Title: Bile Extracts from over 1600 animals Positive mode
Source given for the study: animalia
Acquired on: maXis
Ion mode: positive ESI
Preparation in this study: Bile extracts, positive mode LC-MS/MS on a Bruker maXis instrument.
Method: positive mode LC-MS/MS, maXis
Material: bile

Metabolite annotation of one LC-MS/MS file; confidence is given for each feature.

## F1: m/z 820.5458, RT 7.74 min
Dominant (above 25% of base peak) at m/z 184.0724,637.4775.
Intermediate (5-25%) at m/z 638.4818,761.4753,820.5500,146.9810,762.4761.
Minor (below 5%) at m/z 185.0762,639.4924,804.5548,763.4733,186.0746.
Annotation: Composition C44H80NNaO9P+; not identified further. Class: Glycerophospholipids. (p = 0.94).
Peak assignments: m/z 146.9810 C2H5NaO4P+; m/z 761.4753 C41H71NaO9P+; m/z 820.5500 C44H80NNaO9P+ precursor

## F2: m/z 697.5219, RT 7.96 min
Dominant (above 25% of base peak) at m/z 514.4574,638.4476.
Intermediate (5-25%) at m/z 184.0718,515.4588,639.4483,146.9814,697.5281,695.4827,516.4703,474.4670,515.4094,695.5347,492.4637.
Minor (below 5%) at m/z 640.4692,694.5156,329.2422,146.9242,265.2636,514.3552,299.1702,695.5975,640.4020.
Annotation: Likely formula C37H75N2O6P ([M+Na]+, ion C37H75N2NaO6P+). (p = 0.95).
Peak assignments: m/z 638.4476 C34H66NNaO6P+; m/z 640.4692 C34H68NNaO6P+; m/z 697.5281 C37H75N2NaO6P+ precursor

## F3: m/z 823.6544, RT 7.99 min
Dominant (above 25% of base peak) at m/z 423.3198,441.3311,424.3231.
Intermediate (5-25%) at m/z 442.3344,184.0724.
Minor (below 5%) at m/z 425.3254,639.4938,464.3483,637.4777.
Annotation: Composition C54H88NaO4+; not identified further. Class: Steroids and steroid derivatives. (p = 0.94).
Peak assignments: m/z 423.3198 C27H44NaO2+; m/z 441.3311 C27H46NaO3+

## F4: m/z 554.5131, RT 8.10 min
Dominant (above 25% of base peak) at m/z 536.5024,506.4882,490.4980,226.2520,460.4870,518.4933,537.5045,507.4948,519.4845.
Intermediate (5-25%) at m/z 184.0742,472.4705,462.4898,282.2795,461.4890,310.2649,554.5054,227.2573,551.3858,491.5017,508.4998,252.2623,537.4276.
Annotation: Likely formula C34H67NO4 ([M+H]+, ion C34H68NO4+). Class: Sphingolipids. (p = 0.94).
Peak assignments: m/z 226.2520 C15H32N+; m/z 282.2795 C18H36NO+; m/z 460.4870 C32H62N+; m/z 472.4705 C29H62NO3+; m/z 490.4980 C33H64NO+; m/z 518.4933 C34H64NO2+; m/z 536.5024 C34H66NO3+

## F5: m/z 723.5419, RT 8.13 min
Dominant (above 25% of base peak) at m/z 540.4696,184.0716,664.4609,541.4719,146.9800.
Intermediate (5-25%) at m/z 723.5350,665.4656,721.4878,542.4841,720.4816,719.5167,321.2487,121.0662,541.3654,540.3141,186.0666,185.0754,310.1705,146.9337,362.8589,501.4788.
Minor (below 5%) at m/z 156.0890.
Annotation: Composition C39H77N2NaO6P+; not identified further. Class: Sphingolipids. (p = 0.99).
Peak assignments: m/z 321.2487 C17H34N2NaO2+; m/z 665.4656 C35H67N2NaO6P+; m/z 723.5350 C39H77N2NaO6P+ precursor

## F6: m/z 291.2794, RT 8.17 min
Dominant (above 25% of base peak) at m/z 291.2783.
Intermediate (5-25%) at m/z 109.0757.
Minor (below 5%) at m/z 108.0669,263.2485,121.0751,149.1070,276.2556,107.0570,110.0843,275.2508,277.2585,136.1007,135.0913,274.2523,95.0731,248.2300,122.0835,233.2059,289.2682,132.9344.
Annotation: Composition C19H35N2+; not identified further. (p = 0.99).
Peak assignments: m/z 109.0757 C6H9N2+; m/z 121.0751 C7H9N2+; m/z 135.0913 C8H11N2+; m/z 149.1070 C9H13N2+; m/z 263.2485 C17H31N2+; m/z 274.2523 C19H32N+; m/z 291.2783 C19H35N2+ precursor

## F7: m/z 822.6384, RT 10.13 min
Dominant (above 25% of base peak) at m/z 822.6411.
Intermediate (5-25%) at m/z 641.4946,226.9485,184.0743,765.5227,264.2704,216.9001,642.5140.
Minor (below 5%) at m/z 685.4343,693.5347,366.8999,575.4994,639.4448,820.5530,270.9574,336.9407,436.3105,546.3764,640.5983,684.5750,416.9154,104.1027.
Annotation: ether phosphatidylcholine; PC O-40:5; C48H88NO7P; [M+H]+.
Peak assignments: m/z 264.2704 C18H34N+; m/z 641.4946 C37H70O6P+; m/z 693.5347 C45H74O3P+; m/z 822.6411 C48H89NO7P+ precursor

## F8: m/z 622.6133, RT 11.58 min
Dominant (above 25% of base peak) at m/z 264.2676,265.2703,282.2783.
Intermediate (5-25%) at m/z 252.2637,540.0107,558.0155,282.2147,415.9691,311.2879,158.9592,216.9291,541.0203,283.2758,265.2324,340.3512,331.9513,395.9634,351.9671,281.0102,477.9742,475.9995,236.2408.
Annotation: Head-group and chain ions give ceramide: Cer 18:1;O2/22:0, C40H79NO3, [M+H]+.
Peak assignments: m/z 264.2676 C18H34N+; m/z 282.2783 C18H36NO+
